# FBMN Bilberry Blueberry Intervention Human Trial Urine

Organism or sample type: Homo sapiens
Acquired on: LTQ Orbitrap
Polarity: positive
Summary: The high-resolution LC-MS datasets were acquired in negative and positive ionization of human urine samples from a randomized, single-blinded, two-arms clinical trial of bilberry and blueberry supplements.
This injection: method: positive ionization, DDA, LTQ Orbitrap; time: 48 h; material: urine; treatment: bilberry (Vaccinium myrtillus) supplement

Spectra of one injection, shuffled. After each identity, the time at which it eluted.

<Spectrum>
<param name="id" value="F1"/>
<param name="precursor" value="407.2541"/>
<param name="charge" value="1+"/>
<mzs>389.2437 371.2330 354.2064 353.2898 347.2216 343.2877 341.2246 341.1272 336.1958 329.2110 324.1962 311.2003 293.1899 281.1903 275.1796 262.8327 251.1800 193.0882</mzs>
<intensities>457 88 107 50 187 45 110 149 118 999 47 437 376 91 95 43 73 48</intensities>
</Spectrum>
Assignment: C22H35N2O5+; most likely C22H34N2O5 as [M+H]+. No structure assigned. Retention 6.8 min.
Fragment ions: m/z 275.1796 C21H23+; m/z 281.1903 C20H25O+; m/z 293.1899 C21H25O+; m/z 311.2003 C21H27O2+ (loss of CH8N2O3); m/z 324.1962 C21H26NO2+ (loss of CH9NO3); m/z 329.2110 C21H29O3+ (loss of CH6N2O2); m/z 336.1958 C22H26NO2+ (loss of H9NO3); m/z 347.2216 C21H31O4+ (loss of CH4N2O); m/z 354.2064 C22H28NO3+ (loss of 2 H2O + NH3); m/z 371.2330 C22H31N2O3+ (loss of 2 H2O); m/z 389.2437 C22H33N2O4+ (loss of H2O)

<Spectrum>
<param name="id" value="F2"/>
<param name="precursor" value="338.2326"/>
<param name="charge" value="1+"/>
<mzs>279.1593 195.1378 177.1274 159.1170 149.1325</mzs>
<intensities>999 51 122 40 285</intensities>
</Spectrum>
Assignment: Composition C19H32NO4+; not identified further. Retention 7.9 min.
Fragment ions: m/z 149.1325 C11H17+; m/z 177.1274 C12H17O+; m/z 195.1378 C12H19O2+; m/z 279.1593 C16H23O4+ (loss of C3H9N)

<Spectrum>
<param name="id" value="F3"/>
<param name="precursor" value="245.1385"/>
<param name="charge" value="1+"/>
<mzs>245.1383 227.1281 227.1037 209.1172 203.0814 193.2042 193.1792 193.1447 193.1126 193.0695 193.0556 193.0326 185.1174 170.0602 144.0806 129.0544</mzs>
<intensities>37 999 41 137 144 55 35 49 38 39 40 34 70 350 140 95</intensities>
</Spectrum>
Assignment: Composition C12H21O5+; not identified further. Another ion of the same compound would help confirm this. Retention 6.8 min.
Fragment ions: m/z 129.0544 C6H9O3+; m/z 185.1174 C10H17O3+ (loss of C2H4O2); m/z 209.1172 C12H17O3+ (loss of 2 H2O); m/z 227.1281 C12H19O4+ (loss of H2O); m/z 245.1383 C12H21O5+ (precursor)

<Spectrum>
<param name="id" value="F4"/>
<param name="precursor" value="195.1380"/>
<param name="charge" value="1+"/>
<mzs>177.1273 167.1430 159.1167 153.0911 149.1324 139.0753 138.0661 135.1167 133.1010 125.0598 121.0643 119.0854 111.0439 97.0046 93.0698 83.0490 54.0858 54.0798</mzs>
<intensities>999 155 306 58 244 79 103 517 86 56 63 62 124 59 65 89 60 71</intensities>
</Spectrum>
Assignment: C12H19O2+; most likely C12H18O2 as [M+H]+. No structure assigned. Retention 7.4 min.
Fragment ions: m/z 83.0490 C5H7O+; m/z 93.0698 C7H9+; m/z 111.0439 C6H7O2+ (loss of C6H12); m/z 119.0854 C9H11+ (loss of C3H8O2); m/z 121.0643 C8H9O+ (loss of C4H10O); m/z 125.0598 C7H9O2+ (loss of C5H10); m/z 133.1010 C10H13+ (loss of C2H6O2); m/z 135.1167 C10H15+ (loss of C2H4O2); m/z 139.0753 C8H11O2+ (loss of C4H8); m/z 149.1324 C11H17+ (loss of CH2O2); m/z 153.0911 C9H13O2+ (loss of C3H6); m/z 159.1167 C12H15+ (loss of 2 H2O); m/z 167.1430 C11H19O+ (loss of CO); m/z 177.1273 C12H17O+ (loss of H2O)

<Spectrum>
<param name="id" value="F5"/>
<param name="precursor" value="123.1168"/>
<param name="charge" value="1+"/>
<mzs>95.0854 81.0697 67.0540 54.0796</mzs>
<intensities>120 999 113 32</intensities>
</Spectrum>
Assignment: Composition C9H15+; not identified further. Retention 6.9 min.
Fragment ions: m/z 67.0540 C5H7+ (loss of C4H8); m/z 81.0697 C6H9+ (loss of C3H6); m/z 95.0854 C7H11+ (loss of C2H4)

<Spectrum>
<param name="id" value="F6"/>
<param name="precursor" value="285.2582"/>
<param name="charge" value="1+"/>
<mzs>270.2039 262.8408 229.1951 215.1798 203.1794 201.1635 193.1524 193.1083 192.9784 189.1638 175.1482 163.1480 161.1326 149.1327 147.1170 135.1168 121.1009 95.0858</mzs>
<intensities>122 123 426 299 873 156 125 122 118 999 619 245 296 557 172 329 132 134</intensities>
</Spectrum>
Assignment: Composition C21H33+; not identified further. Retention 9.0 min.
Fragment ions: m/z 95.0858 C7H11+; m/z 121.1009 C9H13+; m/z 135.1168 C10H15+; m/z 147.1170 C11H15+; m/z 149.1327 C11H17+; m/z 161.1326 C12H17+; m/z 163.1480 C12H19+; m/z 175.1482 C13H19+; m/z 189.1638 C14H21+ (loss of C7H12); m/z 201.1635 C15H21+ (loss of C6H12); m/z 203.1794 C15H23+ (loss of C6H10); m/z 215.1798 C16H23+ (loss of C5H10); m/z 229.1951 C17H25+ (loss of C4H8)

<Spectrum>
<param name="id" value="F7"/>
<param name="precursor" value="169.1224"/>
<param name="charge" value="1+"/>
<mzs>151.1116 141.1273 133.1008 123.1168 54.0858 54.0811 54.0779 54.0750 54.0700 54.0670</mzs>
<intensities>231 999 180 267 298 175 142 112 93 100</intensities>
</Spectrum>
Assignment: C10H17O2+; most likely C10H16O2 as [M+H]+. No structure assigned. Retention 8.0 min.
Fragment ions: m/z 123.1168 C9H15+ (loss of CH2O2); m/z 133.1008 C10H13+ (loss of 2 H2O); m/z 141.1273 C9H17O+ (loss of CO); m/z 151.1116 C10H15O+ (loss of H2O)

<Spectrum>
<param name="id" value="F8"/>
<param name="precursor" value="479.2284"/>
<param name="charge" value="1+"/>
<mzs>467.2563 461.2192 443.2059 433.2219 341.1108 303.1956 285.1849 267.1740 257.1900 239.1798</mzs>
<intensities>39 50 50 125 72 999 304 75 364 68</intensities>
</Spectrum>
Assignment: Composition C25H35O9+; not identified further. Retention 6.9 min.
Ranked candidates for C25H34O9 [M+H]+: 4-Hadg, CC12CCC3C(CCC4=C(OC5OC(C(=O)O)C(O)C(O)C5O)C(=O)CCC43C)C1CCC2=O: 0.20; not listed: 0.80
Fragment ions: m/z 239.1798 C18H23+; m/z 257.1900 C18H25O+; m/z 267.1740 C19H23O+; m/z 285.1849 C19H25O2+; m/z 303.1956 C19H27O3+; m/z 433.2219 C24H33O7+ (loss of CH2O2); m/z 443.2059 C25H31O7+ (loss of 2 H2O)

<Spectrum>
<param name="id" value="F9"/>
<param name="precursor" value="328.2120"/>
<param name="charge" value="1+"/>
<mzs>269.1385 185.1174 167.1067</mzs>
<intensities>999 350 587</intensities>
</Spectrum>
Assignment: Composition C17H30NO5+; not identified further. Likely class: Fatty Acyls. Retention 6.7 min.
Fragment ions: m/z 167.1067 C10H15O2+; m/z 185.1174 C10H17O3+; m/z 269.1385 C14H21O5+ (loss of C3H9N)

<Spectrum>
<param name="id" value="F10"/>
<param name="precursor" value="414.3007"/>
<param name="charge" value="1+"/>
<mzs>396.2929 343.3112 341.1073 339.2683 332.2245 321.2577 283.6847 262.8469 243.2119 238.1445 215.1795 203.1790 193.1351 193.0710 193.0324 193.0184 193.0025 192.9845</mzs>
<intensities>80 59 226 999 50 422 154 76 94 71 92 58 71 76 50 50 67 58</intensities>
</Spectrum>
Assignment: Composition C26H40NO3+; not identified further. Retention 8.6 min.
Fragment ions: m/z 203.1790 C15H23+; m/z 215.1795 C16H23+; m/z 321.2577 C24H33+ (loss of C2H7NO3); m/z 339.2683 C24H35O+ (loss of C2H5NO2)

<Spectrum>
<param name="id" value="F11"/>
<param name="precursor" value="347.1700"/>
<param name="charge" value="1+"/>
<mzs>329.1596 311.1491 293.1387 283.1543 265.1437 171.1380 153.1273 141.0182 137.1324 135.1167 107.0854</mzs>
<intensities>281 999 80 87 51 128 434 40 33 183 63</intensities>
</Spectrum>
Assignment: Tentative composition C16H27O8+. Retention 6.4 min.
Fragment ions: m/z 107.0854 C8H11+; m/z 135.1167 C10H15+; m/z 141.0182 C6H5O4+; m/z 153.1273 C10H17O+; m/z 171.1380 C10H19O2+; m/z 265.1437 C15H21O4+ (loss of CH6O4); m/z 283.1543 C15H23O5+ (loss of CH2O2 + H2O); m/z 293.1387 C16H21O5+ (loss of 3 H2O); m/z 311.1491 C16H23O6+ (loss of 2 H2O); m/z 329.1596 C16H25O7+ (loss of H2O)
